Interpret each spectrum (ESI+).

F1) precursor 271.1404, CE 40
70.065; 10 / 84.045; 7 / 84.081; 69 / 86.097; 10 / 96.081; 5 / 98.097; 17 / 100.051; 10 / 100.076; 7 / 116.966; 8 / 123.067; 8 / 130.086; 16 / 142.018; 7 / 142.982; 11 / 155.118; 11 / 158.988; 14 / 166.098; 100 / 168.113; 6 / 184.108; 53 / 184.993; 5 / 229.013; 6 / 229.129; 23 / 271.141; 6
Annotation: Ion C11H19N4O4+, likely [M+H]+ of C11H18N4O4; structure open. Class: Carboxylic acids and derivatives.
Peak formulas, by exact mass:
m/z 271.141 precursor
m/z 229.129 C9H17N4O3+ loss of C2H2O
m/z 184.108 C8H14N3O2+ loss of C3H5NO2
m/z 168.113 C8H14N3O+
m/z 166.098 C8H12N3O+
m/z 155.118 C8H15N2O+
m/z 130.086 C6H12NO2+
m/z 123.067 C5H7N4+
m/z 100.076 C5H10NO+
m/z 100.051 C3H6N3O+
m/z 98.097 C6H12N+
m/z 96.081 C6H10N+
m/z 86.097 C5H12N+
m/z 84.081 C5H10N+
m/z 84.045 C4H6NO+
m/z 70.065 C4H8N+

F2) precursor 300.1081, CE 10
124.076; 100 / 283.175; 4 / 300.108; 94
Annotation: The ion is C13H18NO7+.
Peak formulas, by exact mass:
m/z 300.108 precursor
m/z 124.076 C7H10NO+

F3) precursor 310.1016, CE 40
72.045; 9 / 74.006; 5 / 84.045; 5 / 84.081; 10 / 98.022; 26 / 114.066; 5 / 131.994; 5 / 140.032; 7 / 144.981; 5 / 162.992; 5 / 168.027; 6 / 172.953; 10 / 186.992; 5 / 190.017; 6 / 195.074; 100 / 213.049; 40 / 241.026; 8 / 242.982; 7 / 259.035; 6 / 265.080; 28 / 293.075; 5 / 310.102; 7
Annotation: Ion C11H17N3NaO6+, likely [M+Na]+ of C11H17N3O6; structure open.
Peak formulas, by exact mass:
m/z 310.102 precursor
m/z 293.075 C11H14N2NaO6+ loss of NH3
m/z 265.080 C10H14N2NaO5+ loss of CH3NO
m/z 213.049 C6H10N2NaO5+ loss of C5H7NO
m/z 195.074 C7H12N2NaO3+
m/z 168.027 C5H7NNaO4+
m/z 140.032 C4H7NNaO3+
m/z 131.994 C3H2NO5+
m/z 114.066 C4H8N3O+
m/z 98.022 C2H5NNaO2+
m/z 84.081 C5H10N+
m/z 84.045 C4H6NO+
m/z 72.045 C3H6NO+

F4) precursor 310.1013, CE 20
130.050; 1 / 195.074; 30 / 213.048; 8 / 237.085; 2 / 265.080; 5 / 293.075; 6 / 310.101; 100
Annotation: Ion C11H17N3NaO6+, likely [M+Na]+ of C11H17N3O6; structure open.
Peak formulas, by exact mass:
m/z 310.101 precursor
m/z 293.075 C11H14N2NaO6+ loss of NH3
m/z 265.080 C10H14N2NaO5+ loss of CH3NO
m/z 237.085 C9H14N2NaO4+ loss of C2H3NO2
m/z 213.048 C6H10N2NaO5+ loss of C5H7NO
m/z 195.074 C7H12N2NaO3+

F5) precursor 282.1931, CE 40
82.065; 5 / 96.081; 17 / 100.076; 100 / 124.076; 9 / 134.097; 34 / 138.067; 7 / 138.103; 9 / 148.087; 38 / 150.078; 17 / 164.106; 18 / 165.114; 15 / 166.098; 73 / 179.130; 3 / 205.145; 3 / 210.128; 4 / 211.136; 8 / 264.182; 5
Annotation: The ion is C13H24N5O2+.
Peak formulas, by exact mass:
m/z 264.182 C13H22N5O+ loss of H2O
m/z 166.098 C8H12N3O+
m/z 165.114 C8H13N4+
m/z 164.106 C8H12N4+•
m/z 150.078 C6H8N5+
m/z 148.087 C8H10N3+
m/z 138.103 C7H12N3+
m/z 138.067 C6H8N3O+
m/z 134.097 C9H12N+
m/z 124.076 C7H10NO+
m/z 100.076 C5H10NO+
m/z 96.081 C6H10N+
m/z 82.065 C5H8N+

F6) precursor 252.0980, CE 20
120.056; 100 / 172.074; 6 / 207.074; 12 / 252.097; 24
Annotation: Formula C11H13N3O4 ([M+H]+), rings plus double bonds: 7. No structure assigned.
Peak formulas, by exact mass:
m/z 252.097 precursor
m/z 120.056 C6H6N3+

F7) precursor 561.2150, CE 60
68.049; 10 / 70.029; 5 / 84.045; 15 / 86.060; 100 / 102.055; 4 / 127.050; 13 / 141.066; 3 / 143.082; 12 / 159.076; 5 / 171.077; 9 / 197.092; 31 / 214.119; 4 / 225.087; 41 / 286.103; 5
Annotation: The ion is C21H33N6O12+.
Peak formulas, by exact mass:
m/z 286.103 C11H16N3O6+
m/z 225.087 C10H13N2O4+
m/z 214.119 C9H16N3O3+
m/z 197.092 C9H13N2O3+
m/z 171.077 C7H11N2O3+
m/z 159.076 C6H11N2O3+
m/z 143.082 C6H11N2O2+
m/z 127.050 C5H7N2O2+
m/z 86.060 C4H8NO+
m/z 84.045 C4H6NO+
m/z 70.029 C3H4NO+
m/z 68.049 C4H6N+

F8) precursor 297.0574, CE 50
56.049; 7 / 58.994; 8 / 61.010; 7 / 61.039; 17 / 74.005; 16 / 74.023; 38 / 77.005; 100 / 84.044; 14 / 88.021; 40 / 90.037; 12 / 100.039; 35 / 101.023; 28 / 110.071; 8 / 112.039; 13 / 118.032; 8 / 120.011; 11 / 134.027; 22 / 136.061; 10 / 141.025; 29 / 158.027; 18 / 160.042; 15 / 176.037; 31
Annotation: Ion C9H17N2O5S2+, likely [M+H]+ of C9H16N2O5S2; structure open. Class: Carboxylic acids and derivatives.
Ranked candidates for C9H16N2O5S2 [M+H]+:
NC(CSSCCNC(=O)CCC(=O)O)C(=O)O (in silico) 10%
other 90%
Peak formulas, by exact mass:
m/z 176.037 C6H10NO3S+
m/z 160.042 C6H10NO2S+
m/z 158.027 C6H8NO2S+
m/z 141.025 C6H7NOS+•
m/z 136.061 C4H10NO4+
m/z 134.027 C4H8NO2S+
m/z 120.011 C3H6NO2S+
m/z 118.032 C4H8NOS+
m/z 112.039 C5H6NO2+
m/z 101.023 C4H5O3+
m/z 100.039 C4H6NO2+
m/z 90.037 C3H8NS+
m/z 88.021 C3H6NS+
m/z 84.044 C4H6NO+
m/z 77.005 C2H5OS+
m/z 74.023 C2H4NO2+
m/z 74.005 C2H4NS+
m/z 61.010 C2H5S+
m/z 58.994 C2H3S+
m/z 56.049 C3H6N+

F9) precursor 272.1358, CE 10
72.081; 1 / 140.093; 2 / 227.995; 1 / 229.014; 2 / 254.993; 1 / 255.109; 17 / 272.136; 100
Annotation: C10H18N5O4+ fits the precursor and fragments; [M+H]+ of C10H17N5O4. Structure not assigned.
Peak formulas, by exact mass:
m/z 272.136 precursor
m/z 255.109 C10H15N4O4+ loss of NH3
m/z 140.093 C5H10N5+
m/z 72.081 C4H10N+

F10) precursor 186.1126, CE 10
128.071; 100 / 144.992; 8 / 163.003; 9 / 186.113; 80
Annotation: Ion C9H16NO3+, likely [M+H]+ of C9H15NO3; structure open. Class: Carboxylic acids and derivatives.
Peak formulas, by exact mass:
m/z 186.113 precursor
m/z 128.071 C6H10NO2+ loss of C3H6O

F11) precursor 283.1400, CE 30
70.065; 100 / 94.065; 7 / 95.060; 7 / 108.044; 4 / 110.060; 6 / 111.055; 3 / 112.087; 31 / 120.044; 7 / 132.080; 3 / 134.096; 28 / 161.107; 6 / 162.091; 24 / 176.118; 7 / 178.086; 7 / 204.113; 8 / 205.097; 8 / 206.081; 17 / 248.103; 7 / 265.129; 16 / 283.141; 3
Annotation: Ion C12H19N4O4+, likely [M+H]+ of C12H18N4O4; structure open. Class: Carboxylic acids and derivatives.
Ranked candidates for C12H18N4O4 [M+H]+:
N=C(N)NCCCC(C(=O)O)n1c(C=O)ccc1CO (in silico) 13%
NC(N)=NCCCC(N=Cc1ccc(CO)o1)C(=O)O 9%
other 78%
Peak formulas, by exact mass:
m/z 283.141 precursor
m/z 265.129 C12H17N4O3+ loss of H2O
m/z 248.103 C12H14N3O3+ loss of H2O + NH3
m/z 206.081 C11H12NO3+ loss of CH7N3O
m/z 205.097 C11H13N2O2+ loss of CH6N2O2
m/z 204.113 C11H14N3O+ loss of CH5NO3
m/z 178.086 C10H12NO2+
m/z 176.118 C10H14N3+
m/z 162.091 C10H12NO+
m/z 161.107 C10H13N2+
m/z 134.096 C9H12N+
m/z 120.044 C7H6NO+
m/z 112.087 C5H10N3+
m/z 110.060 C6H8NO+
m/z 108.044 C6H6NO+
m/z 95.060 C5H7N2+
m/z 94.065 C6H8N+
m/z 70.065 C4H8N+

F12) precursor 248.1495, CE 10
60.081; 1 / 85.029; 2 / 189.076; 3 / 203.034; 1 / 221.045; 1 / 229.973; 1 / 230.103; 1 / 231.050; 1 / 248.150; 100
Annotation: Level 3: CAR 4:0;O | C11H21NO5 | [M+H]+.
Peak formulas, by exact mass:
m/z 248.150 precursor
m/z 189.076 C8H13O5+ loss of C3H9N
m/z 85.029 C4H5O2+
m/z 60.081 C3H10N+

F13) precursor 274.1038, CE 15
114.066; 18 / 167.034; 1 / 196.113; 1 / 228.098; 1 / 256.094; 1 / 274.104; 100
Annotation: Best formula C10H15N3O6 as [M+H]+; not identified further.
Peak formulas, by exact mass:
m/z 274.104 precursor
m/z 256.094 C10H14N3O5+ loss of H2O
m/z 114.066 C4H8N3O+

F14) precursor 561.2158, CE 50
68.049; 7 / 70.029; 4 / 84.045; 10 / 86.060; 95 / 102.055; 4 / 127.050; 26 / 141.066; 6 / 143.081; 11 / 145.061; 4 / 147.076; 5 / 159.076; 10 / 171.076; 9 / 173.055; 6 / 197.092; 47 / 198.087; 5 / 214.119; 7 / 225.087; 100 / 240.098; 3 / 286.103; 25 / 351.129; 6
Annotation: Ion C21H33N6O12+, likely [M+H]+ of C21H32N6O12; structure open.
Peak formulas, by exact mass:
m/z 351.129 C14H23O10+
m/z 286.103 C11H16N3O6+
m/z 225.087 C10H13N2O4+
m/z 214.119 C9H16N3O3+
m/z 198.087 C8H12N3O3+
m/z 197.092 C9H13N2O3+
m/z 173.055 C6H9N2O4+
m/z 171.076 C7H11N2O3+
m/z 159.076 C6H11N2O3+
m/z 147.076 C5H11N2O3+
m/z 145.061 C5H9N2O3+
m/z 143.081 C6H11N2O2+
m/z 141.066 C6H9N2O2+
m/z 127.050 C5H7N2O2+
m/z 102.055 C4H8NO2+
m/z 86.060 C4H8NO+
m/z 84.045 C4H6NO+
m/z 70.029 C3H4NO+
m/z 68.049 C4H6N+

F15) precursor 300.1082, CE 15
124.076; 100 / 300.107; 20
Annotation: The ion is C13H18NO7+.
Peak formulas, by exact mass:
m/z 300.107 precursor
m/z 124.076 C7H10NO+

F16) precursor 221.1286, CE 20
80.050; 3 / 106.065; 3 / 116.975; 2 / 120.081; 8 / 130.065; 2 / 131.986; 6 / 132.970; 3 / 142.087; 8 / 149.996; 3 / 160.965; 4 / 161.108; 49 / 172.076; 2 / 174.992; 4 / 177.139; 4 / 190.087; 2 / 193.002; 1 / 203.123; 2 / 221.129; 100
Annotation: Ion C12H17N2O2+, likely [M+H]+ of C12H16N2O2; structure open. Class: Pyridines and derivatives.
Ranked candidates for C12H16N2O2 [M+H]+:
CN1C(CC(=O)O)CCC1c1cccnc1 (in silico) 11%
other 89%
Peak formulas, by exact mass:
m/z 221.129 precursor
m/z 190.087 C11H12NO2+ loss of CH5N
m/z 177.139 C11H17N2+ loss of CO2
m/z 161.108 C10H13N2+ loss of C2H4O2
m/z 142.087 C7H12NO2+ loss of C5H5N
m/z 130.065 C9H8N+ loss of C3H9NO2
m/z 120.081 C8H10N+
m/z 106.065 C7H8N+
m/z 80.050 C5H6N+

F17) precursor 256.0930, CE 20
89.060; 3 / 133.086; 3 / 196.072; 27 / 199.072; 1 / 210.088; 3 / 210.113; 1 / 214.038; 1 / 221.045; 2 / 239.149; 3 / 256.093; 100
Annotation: Best ion formula, uncertain: C10H14N3O5+.
Peak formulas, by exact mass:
m/z 256.093 precursor
m/z 210.088 C9H12N3O3+ loss of CH2O2
m/z 196.072 C8H10N3O3+ loss of C2H4O2
m/z 89.060 C4H9O2+

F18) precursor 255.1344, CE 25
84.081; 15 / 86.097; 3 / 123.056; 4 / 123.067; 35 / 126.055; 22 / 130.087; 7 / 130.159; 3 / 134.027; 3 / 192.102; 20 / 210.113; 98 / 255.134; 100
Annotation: Ion C12H19N2O4+, likely [M+H]+ of C12H18N2O4; structure open. Class: Carboxylic acids and derivatives.
Ranked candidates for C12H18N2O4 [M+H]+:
Pyridosine, Cc1cc(=O)c(O)cn1CCCCC(N)C(=O)O 30%
Cc1c(O)c(=O)ccn1CCCCC(N)C(=O)O 12%
Furosine, NC(CCCCNCC(=O)c1ccco1)C(=O)O 3%
other 55%
Peak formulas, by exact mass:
m/z 255.134 precursor
m/z 210.113 C11H16NO3+ loss of CH3NO
m/z 192.102 C11H14NO2+ loss of CH5NO2
m/z 130.087 C6H12NO2+
m/z 126.055 C6H8NO2+
m/z 123.056 C6H7N2O+
m/z 84.081 C5H10N+

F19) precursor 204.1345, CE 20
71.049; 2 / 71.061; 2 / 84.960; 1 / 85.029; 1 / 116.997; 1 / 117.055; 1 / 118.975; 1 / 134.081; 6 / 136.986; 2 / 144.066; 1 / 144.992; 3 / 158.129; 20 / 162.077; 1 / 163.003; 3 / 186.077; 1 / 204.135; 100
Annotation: Ion C8H18N3O3+, likely [M+H]+ of C8H17N3O3; structure open.
Ranked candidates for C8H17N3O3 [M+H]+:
CN=C(NC)NCCCC(O)C(=O)O (in silico) 22%
other 78%
Peak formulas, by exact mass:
m/z 204.135 precursor
m/z 158.129 C7H16N3O+ loss of CH2O2
m/z 144.066 C6H10NO3+ loss of C2H8N2
m/z 134.081 C5H12NO3+ loss of C3H6N2
m/z 71.061 C3H7N2+
m/z 71.049 C4H7O+

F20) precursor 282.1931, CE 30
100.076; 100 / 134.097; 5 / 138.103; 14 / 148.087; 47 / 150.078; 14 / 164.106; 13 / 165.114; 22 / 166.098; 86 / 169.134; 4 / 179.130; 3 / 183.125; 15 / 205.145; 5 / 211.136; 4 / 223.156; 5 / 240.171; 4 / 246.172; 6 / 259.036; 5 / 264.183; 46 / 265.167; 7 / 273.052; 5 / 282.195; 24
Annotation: The ion is C13H24N5O2+.
Peak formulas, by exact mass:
m/z 282.195 precursor
m/z 265.167 C13H21N4O2+ loss of NH3
m/z 264.183 C13H22N5O+ loss of H2O
m/z 246.172 C13H20N5+ loss of 2 H2O
m/z 223.156 C11H19N4O+ loss of C2H5NO
m/z 205.145 C11H17N4+ loss of C2H7NO2
m/z 183.125 C8H15N4O+ loss of C5H9NO
m/z 169.134 C9H17N2O+
m/z 166.098 C8H12N3O+
m/z 165.114 C8H13N4+
m/z 164.106 C8H12N4+•
m/z 150.078 C6H8N5+
m/z 148.087 C8H10N3+
m/z 138.103 C7H12N3+
m/z 134.097 C9H12N+
m/z 100.076 C5H10NO+

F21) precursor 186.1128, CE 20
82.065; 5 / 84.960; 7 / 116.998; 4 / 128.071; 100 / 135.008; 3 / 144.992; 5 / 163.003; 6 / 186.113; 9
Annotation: Ion C9H16NO3+, likely [M+H]+ of C9H15NO3; structure open.
Peak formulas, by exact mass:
m/z 186.113 precursor
m/z 128.071 C6H10NO2+ loss of C3H6O
m/z 82.065 C5H8N+

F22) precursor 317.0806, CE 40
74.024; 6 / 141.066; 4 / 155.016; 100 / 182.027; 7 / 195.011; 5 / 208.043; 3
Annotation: Formula only (level 4): C12H16N2O6S, [M+H]+.
Peak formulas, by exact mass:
m/z 195.011 C9H7O3S+
m/z 182.027 C8H8NO2S+
m/z 155.016 C7H7O2S+
m/z 141.066 C6H9N2O2+
m/z 74.024 C2H4NO2+

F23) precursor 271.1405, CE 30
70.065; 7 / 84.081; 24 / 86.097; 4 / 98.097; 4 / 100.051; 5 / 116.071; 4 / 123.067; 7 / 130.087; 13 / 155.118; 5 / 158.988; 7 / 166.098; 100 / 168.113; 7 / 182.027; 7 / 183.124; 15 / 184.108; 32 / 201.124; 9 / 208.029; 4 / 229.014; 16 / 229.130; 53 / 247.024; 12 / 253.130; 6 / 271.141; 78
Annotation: Ion C11H19N4O4+, likely [M+H]+ of C11H18N4O4; structure open. Class: Carboxylic acids and derivatives.
Peak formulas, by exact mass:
m/z 271.141 precursor
m/z 253.130 C11H17N4O3+ loss of H2O
m/z 229.130 C9H17N4O3+ loss of C2H2O
m/z 201.124 C9H17N2O3+ loss of C2H2N2O
m/z 184.108 C8H14N3O2+ loss of C3H5NO2
m/z 183.124 C8H15N4O+ loss of C3H4O3
m/z 168.113 C8H14N3O+
m/z 166.098 C8H12N3O+
m/z 155.118 C8H15N2O+
m/z 130.087 C6H12NO2+
m/z 123.067 C5H7N4+
m/z 100.051 C3H6N3O+
m/z 98.097 C6H12N+
m/z 86.097 C5H12N+
m/z 84.081 C5H10N+
m/z 70.065 C4H8N+

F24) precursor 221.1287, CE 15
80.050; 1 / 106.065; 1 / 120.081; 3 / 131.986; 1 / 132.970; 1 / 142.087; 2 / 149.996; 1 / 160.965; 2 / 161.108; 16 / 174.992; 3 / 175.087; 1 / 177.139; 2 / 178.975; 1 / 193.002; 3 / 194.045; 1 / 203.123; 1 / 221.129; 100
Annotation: Ion C12H17N2O2+, likely [M+H]+ of C12H16N2O2; structure open.
Ranked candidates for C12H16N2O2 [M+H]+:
CN1C(CC(=O)O)CCC1c1cccnc1 (in silico) 11%
other 89%
Peak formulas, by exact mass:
m/z 221.129 precursor
m/z 177.139 C11H17N2+ loss of CO2
m/z 175.087 C10H11N2O+ loss of C2H6O
m/z 161.108 C10H13N2+ loss of C2H4O2
m/z 142.087 C7H12NO2+ loss of C5H5N
m/z 120.081 C8H10N+
m/z 106.065 C7H8N+
m/z 80.050 C5H6N+

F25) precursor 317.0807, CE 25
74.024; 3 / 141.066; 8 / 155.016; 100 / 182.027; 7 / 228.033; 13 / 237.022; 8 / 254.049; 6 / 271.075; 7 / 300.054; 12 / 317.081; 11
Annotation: Best ion formula, uncertain: C12H17N2O6S+.
Ranked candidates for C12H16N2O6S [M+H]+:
Cysteinyldopa, NC(CSc1cc(CC(N)C(=O)O)cc(O)c1O)C(=O)O 46%
2-S-Cysteinyldopa, NC(CSc1c(CC(N)C(=O)O)ccc(O)c1O)C(=O)O 6%
other 48%
Peak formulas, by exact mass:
m/z 317.081 precursor
m/z 300.054 C12H14NO6S+ loss of NH3
m/z 271.075 C11H15N2O4S+ loss of CH2O2
m/z 254.049 C11H12NO4S+ loss of CH5NO2
m/z 237.022 C11H9O4S+ loss of CH8N2O2
m/z 228.033 C9H10NO4S+ loss of C3H7NO2
m/z 182.027 C8H8NO2S+
m/z 155.016 C7H7O2S+
m/z 141.066 C6H9N2O2+

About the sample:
Organism listed for the study: Homo sapiens
Study: Recurrent unidentified spectra of human urine (consensus spectra)
